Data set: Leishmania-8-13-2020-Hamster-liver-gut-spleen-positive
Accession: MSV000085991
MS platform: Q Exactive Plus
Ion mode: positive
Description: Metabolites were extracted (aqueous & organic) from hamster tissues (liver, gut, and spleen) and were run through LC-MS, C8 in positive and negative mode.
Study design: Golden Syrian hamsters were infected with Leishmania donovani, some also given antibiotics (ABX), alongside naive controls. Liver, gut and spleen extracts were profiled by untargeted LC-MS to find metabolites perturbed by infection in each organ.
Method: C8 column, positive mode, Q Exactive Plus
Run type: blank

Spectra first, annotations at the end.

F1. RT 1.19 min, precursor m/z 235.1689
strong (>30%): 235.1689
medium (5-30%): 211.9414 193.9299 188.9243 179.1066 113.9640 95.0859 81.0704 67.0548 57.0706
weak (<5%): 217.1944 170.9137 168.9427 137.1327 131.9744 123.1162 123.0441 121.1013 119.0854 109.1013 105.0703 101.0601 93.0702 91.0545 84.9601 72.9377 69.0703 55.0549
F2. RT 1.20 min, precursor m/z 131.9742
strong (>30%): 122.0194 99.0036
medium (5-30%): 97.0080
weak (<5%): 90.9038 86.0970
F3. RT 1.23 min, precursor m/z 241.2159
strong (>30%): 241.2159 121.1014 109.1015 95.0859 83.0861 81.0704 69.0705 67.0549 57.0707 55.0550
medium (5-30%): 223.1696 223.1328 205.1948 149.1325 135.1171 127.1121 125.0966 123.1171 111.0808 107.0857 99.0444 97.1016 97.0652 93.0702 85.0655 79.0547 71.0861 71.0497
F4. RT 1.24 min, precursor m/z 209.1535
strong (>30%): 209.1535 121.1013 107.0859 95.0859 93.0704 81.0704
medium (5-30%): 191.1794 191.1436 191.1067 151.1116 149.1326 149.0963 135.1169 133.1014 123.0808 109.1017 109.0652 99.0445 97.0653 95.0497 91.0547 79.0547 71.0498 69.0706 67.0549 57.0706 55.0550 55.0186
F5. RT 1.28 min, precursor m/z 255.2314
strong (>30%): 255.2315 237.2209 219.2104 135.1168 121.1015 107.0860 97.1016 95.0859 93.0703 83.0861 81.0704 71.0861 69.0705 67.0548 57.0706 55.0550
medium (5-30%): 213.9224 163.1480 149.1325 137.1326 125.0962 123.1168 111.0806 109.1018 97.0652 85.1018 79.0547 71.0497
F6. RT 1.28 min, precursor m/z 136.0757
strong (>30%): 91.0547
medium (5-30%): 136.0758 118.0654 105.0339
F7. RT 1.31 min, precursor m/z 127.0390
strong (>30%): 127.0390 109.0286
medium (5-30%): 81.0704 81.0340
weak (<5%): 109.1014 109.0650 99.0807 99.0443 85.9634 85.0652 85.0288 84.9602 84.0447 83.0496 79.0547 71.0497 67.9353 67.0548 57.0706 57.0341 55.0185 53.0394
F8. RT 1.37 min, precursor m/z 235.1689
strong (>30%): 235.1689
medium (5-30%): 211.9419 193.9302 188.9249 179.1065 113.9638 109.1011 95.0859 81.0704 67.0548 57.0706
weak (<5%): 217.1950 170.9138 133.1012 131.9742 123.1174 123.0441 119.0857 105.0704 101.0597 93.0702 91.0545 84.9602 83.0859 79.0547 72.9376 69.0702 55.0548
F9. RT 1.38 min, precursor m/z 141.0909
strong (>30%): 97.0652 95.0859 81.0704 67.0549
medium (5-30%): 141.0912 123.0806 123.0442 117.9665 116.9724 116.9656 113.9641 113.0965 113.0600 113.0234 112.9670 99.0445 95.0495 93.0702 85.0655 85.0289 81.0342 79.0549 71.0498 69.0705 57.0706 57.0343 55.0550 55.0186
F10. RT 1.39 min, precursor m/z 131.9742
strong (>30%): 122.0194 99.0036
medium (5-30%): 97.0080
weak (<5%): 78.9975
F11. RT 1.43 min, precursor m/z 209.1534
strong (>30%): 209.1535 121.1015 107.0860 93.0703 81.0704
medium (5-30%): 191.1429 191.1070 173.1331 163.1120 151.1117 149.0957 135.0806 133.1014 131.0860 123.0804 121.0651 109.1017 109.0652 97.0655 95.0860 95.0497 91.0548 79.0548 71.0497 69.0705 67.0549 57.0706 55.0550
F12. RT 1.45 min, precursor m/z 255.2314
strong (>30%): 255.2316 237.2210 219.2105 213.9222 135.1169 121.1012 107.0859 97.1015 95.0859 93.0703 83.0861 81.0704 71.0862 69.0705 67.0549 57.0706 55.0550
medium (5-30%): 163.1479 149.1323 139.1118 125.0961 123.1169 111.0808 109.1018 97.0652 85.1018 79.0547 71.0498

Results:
F1 (235.1689): Ion C15H23O2+, likely [M+H]+ of C15H22O2; structure open. Confidence 0.90.
Candidates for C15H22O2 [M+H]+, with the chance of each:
  3,5-Ditert-butyl-4-hydroxybenzaldehyde, CC(C)(C)c1cc(C=O)cc(C(C)(C)C)c1O 0.17
  3,5-Di-tert-butylsalicylaldehyde, CC(C)(C)c1cc(C=O)c(O)c(C(C)(C)C)c1 0.13
  3,5-Di-tert-butylbenzoic acid, CC(C)(C)c1cc(C(=O)O)cc(C(C)(C)C)c1 0.04
  not listed 0.66
Peak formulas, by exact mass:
  235.1689 = C15H23O2+ precursor
  179.1066 = C11H15O2+ (C4H8 lost)
  137.1327 = C10H17+ (C5H6O2 lost)
  123.0441 = C7H7O2+ (C8H16 lost)
  121.1013 = C9H13+ (C6H10O2 lost)
  119.0854 = C9H11+ (C6H12O2 lost)
  109.1013 = C8H13+ (C7H10O2 lost)
  105.0703 = C8H9+ (C7H14O2 lost)
  101.0601 = C5H9O2+ (C10H14 lost)
  95.0859 = C7H11+ (C8H12O2 lost)
  93.0702 = C7H9+ (C8H14O2 lost)
  91.0545 = C7H7+ (C8H16O2 lost)
  81.0704 = C6H9+ (C9H14O2 lost)
  69.0703 = C5H9+ (C10H14O2 lost)
  67.0548 = C5H7+ (C10H16O2 lost)
  57.0706 = C4H9+ (C11H14O2 lost)
  55.0549 = C4H7+ (C11H16O2 lost)
F2 (131.9742): Unassigned.
F3 (241.2159): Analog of FA 16:1; mass difference -14.0157, -CH2. That gives C15H28O2 ([M+H]+). Probably one CH2 fewer (demethylated form or lower homolog); the site is not known. The formula is firmer than the structure.
Peak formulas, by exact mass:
  241.2159 = C15H29O2+ precursor
  127.1121 = C8H15O+ (C7H14O lost)
  125.0966 = C8H13O+ (C7H16O lost)
  123.1171 = C9H15+ (C6H14O2 lost)
  121.1014 = C9H13+ (C6H16O2 lost)
  111.0808 = C7H11O+ (C8H18O lost)
  109.1015 = C8H13+ (C7H16O2 lost)
  107.0857 = C8H11+ (C7H18O2 lost)
  97.1016 = C7H13+ (C8H16O2 lost)
  97.0652 = C6H9O+ (C9H20O lost)
  95.0859 = C7H11+ (C8H18O2 lost)
  93.0702 = C7H9+ (C8H20O2 lost)
  85.0655 = C5H9O+ (C10H20O lost)
  83.0861 = C6H11+ (C9H18O2 lost)
  81.0704 = C6H9+ (C9H20O2 lost)
  79.0547 = C6H7+ (C9H22O2 lost)
  71.0861 = C5H11+ (C10H18O2 lost)
  71.0497 = C4H7O+ (C11H22O lost)
  69.0705 = C5H9+ (C10H20O2 lost)
  67.0549 = C5H7+ (C10H22O2 lost)
  57.0707 = C4H9+ (C11H20O2 lost)
  55.0550 = C4H7+ (C11H22O2 lost)
F4 (209.1535): Composition C13H21O2+; not identified further. Confidence 1.00.
Peak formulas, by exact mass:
  209.1535 = C13H21O2+ precursor
  191.1436 = C13H19O+ (H2O lost)
  151.1116 = C10H15O+ (C3H6O lost)
  149.1326 = C11H17+ (C2H4O2 lost)
  149.0963 = C10H13O+ (C3H8O lost)
  135.1169 = C10H15+ (C3H6O2 lost)
  133.1014 = C10H13+ (C3H8O2 lost)
  123.0808 = C8H11O+ (C5H10O lost)
  121.1013 = C9H13+ (C4H8O2 lost)
  109.1017 = C8H13+ (C5H8O2 lost)
  109.0652 = C7H9O+ (C6H12O lost)
  107.0859 = C8H11+ (C5H10O2 lost)
  99.0445 = C5H7O2+ (C8H14 lost)
  97.0653 = C6H9O+ (C7H12O lost)
  95.0859 = C7H11+ (C6H10O2 lost)
  95.0497 = C6H7O+ (C7H14O lost)
  93.0704 = C7H9+ (C6H12O2 lost)
  91.0547 = C7H7+ (C6H14O2 lost)
  81.0704 = C6H9+ (C7H12O2 lost)
  79.0547 = C6H7+ (C7H14O2 lost)
  71.0498 = C4H7O+ (C9H14O lost)
  69.0706 = C5H9+ (C8H12O2 lost)
  67.0549 = C5H7+ (C8H14O2 lost)
  57.0706 = C4H9+ (C9H12O2 lost)
  55.0550 = C4H7+ (C9H14O2 lost)
  55.0186 = C3H3O+ (C10H18O lost)
F5 (255.2314): Composition C16H31O2+; not identified further. Likely class: Fatty Acyls. Confidence 1.00.
Peak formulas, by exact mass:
  255.2315 = C16H31O2+ precursor
  237.2209 = C16H29O+ (H2O lost)
  219.2104 = C16H27+ (2 H2O lost)
  137.1326 = C10H17+ (C6H14O2 lost)
  135.1168 = C10H15+ (C6H16O2 lost)
  125.0962 = C8H13O+ (C8H18O lost)
  123.1168 = C9H15+ (C7H16O2 lost)
  121.1015 = C9H13+ (C7H18O2 lost)
  111.0806 = C7H11O+ (C9H20O lost)
  109.1018 = C8H13+ (C8H18O2 lost)
  107.0860 = C8H11+ (C8H20O2 lost)
  97.1016 = C7H13+ (C9H18O2 lost)
  97.0652 = C6H9O+ (C10H22O lost)
  95.0859 = C7H11+ (C9H20O2 lost)
  93.0703 = C7H9+ (C9H22O2 lost)
  85.1018 = C6H13+ (C10H18O2 lost)
  83.0861 = C6H11+ (C10H20O2 lost)
  81.0704 = C6H9+ (C10H22O2 lost)
  79.0547 = C6H7+ (C10H24O2 lost)
  71.0861 = C5H11+ (C11H20O2 lost)
  71.0497 = C4H7O+ (C12H24O lost)
  69.0705 = C5H9+ (C11H22O2 lost)
  67.0548 = C5H7+ (C11H24O2 lost)
  57.0706 = C4H9+ (C12H22O2 lost)
  55.0550 = C4H7+
F6 (136.0757): Composition C8H10NO+; not identified further. Confidence 1.00.
Peak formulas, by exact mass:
  136.0758 = C8H10NO+ precursor
  118.0654 = C8H8N+ (H2O lost)
  105.0339 = C7H5O+ (CH5N lost)
  91.0547 = C7H7+ (CH3NO lost)
F7 (127.0390): Composition C6H7O3+; not identified further.
Peak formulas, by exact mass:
  127.0390 = C6H7O3+ precursor
  109.0286 = C6H5O2+ (H2O lost)
  99.0443 = C5H7O2+ (CO lost)
  85.0288 = C4H5O2+ (C2H2O lost)
  83.0496 = C5H7O+ (CO2 lost)
  81.0340 = C5H5O+ (CH2O2 lost)
  71.0497 = C4H7O+ (C2O2 lost)
  57.0341 = C3H5O+ (C3H2O2 lost)
  55.0185 = C3H3O+ (C3H4O2 lost)
  53.0394 = C4H5+ (C2H2O3 lost)
F8 (235.1689): Ion C15H23O2+, likely [M+H]+ of C15H22O2; structure open.
Candidates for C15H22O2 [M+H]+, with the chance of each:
  3,5-Ditert-butyl-4-hydroxybenzaldehyde, CC(C)(C)c1cc(C=O)cc(C(C)(C)C)c1O 0.17
  3,5-Di-tert-butylsalicylaldehyde, CC(C)(C)c1cc(C=O)c(O)c(C(C)(C)C)c1 0.13
  3,5-Di-tert-butylbenzoic acid, CC(C)(C)c1cc(C(=O)O)cc(C(C)(C)C)c1 0.04
  not listed 0.66
Peak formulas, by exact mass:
  235.1689 = C15H23O2+ precursor
  179.1065 = C11H15O2+ (C4H8 lost)
  133.1012 = C10H13+ (C5H10O2 lost)
  123.1174 = C9H15+ (C6H8O2 lost)
  123.0441 = C7H7O2+ (C8H16 lost)
  119.0857 = C9H11+ (C6H12O2 lost)
  109.1011 = C8H13+ (C7H10O2 lost)
  105.0704 = C8H9+ (C7H14O2 lost)
  101.0597 = C5H9O2+ (C10H14 lost)
  95.0859 = C7H11+ (C8H12O2 lost)
  93.0702 = C7H9+ (C8H14O2 lost)
  91.0545 = C7H7+ (C8H16O2 lost)
  83.0859 = C6H11+ (C9H12O2 lost)
  81.0704 = C6H9+ (C9H14O2 lost)
  79.0547 = C6H7+ (C9H16O2 lost)
  69.0702 = C5H9+ (C10H14O2 lost)
  67.0548 = C5H7+ (C10H16O2 lost)
  57.0706 = C4H9+ (C11H14O2 lost)
  55.0548 = C4H7+ (C11H16O2 lost)
F9 (141.0909): Ion C8H13O2+, likely [M+H]+ of C8H12O2; structure open. Confidence 0.73.
Candidates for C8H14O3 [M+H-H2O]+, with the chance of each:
  2-Oxooctanoic acid, CCCCCCC(=O)C(=O)O 0.10
  4-keto-n-caprylic acid, CCCCC(=O)CCC(=O)O 0.04
  not listed 0.86
Peak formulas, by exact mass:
  141.0912 = C8H13O2+ precursor
  123.0806 = C8H11O+ (H2O lost)
  113.0965 = C7H13O+ (CO lost)
  113.0600 = C6H9O2+ (C2H4 lost)
  99.0445 = C5H7O2+ (C3H6 lost)
  97.0652 = C6H9O+ (C2H4O lost)
  95.0859 = C7H11+ (CH2O2 lost)
  95.0495 = C6H7O+ (C2H6O lost)
  93.0702 = C7H9+ (CH4O2 lost)
  85.0655 = C5H9O+ (C3H4O lost)
  85.0289 = C4H5O2+ (C4H8 lost)
  81.0704 = C6H9+ (C2H4O2 lost)
  81.0342 = C5H5O+ (C3H8O lost)
  79.0549 = C6H7+ (C2H6O2 lost)
  71.0498 = C4H7O+ (C4H6O lost)
  69.0705 = C5H9+ (C3H4O2 lost)
  67.0549 = C5H7+ (C3H6O2 lost)
  57.0706 = C4H9+ (C4H4O2 lost)
  57.0343 = C3H5O+ (C5H8O lost)
  55.0550 = C4H7+ (C4H6O2 lost)
  55.0186 = C3H3O+ (C5H10O lost)
F10 (131.9742): Unknown.
F11 (209.1534): Composition C13H21O2+; not identified further. Confidence 1.00.
Peak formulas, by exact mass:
  209.1535 = C13H21O2+ precursor
  191.1429 = C13H19O+ (H2O lost)
  173.1331 = C13H17+ (2 H2O lost)
  163.1120 = C11H15O+ (C2H6O lost)
  151.1117 = C10H15O+ (C3H6O lost)
  149.0957 = C10H13O+ (C3H8O lost)
  135.0806 = C9H11O+ (C4H10O lost)
  133.1014 = C10H13+ (C3H8O2 lost)
  131.0860 = C10H11+ (C3H10O2 lost)
  123.0804 = C8H11O+ (C5H10O lost)
  121.1015 = C9H13+ (C4H8O2 lost)
  121.0651 = C8H9O+ (C5H12O lost)
  109.1017 = C8H13+ (C5H8O2 lost)
  109.0652 = C7H9O+ (C6H12O lost)
  107.0860 = C8H11+ (C5H10O2 lost)
  97.0655 = C6H9O+ (C7H12O lost)
  95.0860 = C7H11+ (C6H10O2 lost)
  95.0497 = C6H7O+ (C7H14O lost)
  93.0703 = C7H9+ (C6H12O2 lost)
  91.0548 = C7H7+ (C6H14O2 lost)
  81.0704 = C6H9+ (C7H12O2 lost)
  79.0548 = C6H7+ (C7H14O2 lost)
  71.0497 = C4H7O+ (C9H14O lost)
  69.0705 = C5H9+ (C8H12O2 lost)
  67.0549 = C5H7+ (C8H14O2 lost)
  57.0706 = C4H9+ (C9H12O2 lost)
  55.0550 = C4H7+ (C9H14O2 lost)
F12 (255.2314): Composition C16H31O2+; not identified further. Confidence 1.00.
Peak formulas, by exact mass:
  255.2316 = C16H31O2+ precursor
  237.2210 = C16H29O+ (H2O lost)
  219.2105 = C16H27+ (2 H2O lost)
  139.1118 = C9H15O+ (C7H16O lost)
  135.1169 = C10H15+ (C6H16O2 lost)
  125.0961 = C8H13O+ (C8H18O lost)
  123.1169 = C9H15+ (C7H16O2 lost)
  121.1012 = C9H13+ (C7H18O2 lost)
  111.0808 = C7H11O+ (C9H20O lost)
  109.1018 = C8H13+ (C8H18O2 lost)
  107.0859 = C8H11+ (C8H20O2 lost)
  97.1015 = C7H13+ (C9H18O2 lost)
  97.0652 = C6H9O+ (C10H22O lost)
  95.0859 = C7H11+ (C9H20O2 lost)
  93.0703 = C7H9+ (C9H22O2 lost)
  85.1018 = C6H13+ (C10H18O2 lost)
  83.0861 = C6H11+ (C10H20O2 lost)
  81.0704 = C6H9+ (C10H22O2 lost)
  79.0547 = C6H7+ (C10H24O2 lost)
  71.0862 = C5H11+ (C11H20O2 lost)
  71.0498 = C4H7O+ (C12H24O lost)
  69.0705 = C5H9+ (C11H22O2 lost)
  67.0549 = C5H7+ (C11H24O2 lost)
  57.0706 = C4H9+ (C12H22O2 lost)
  55.0550 = C4H7+
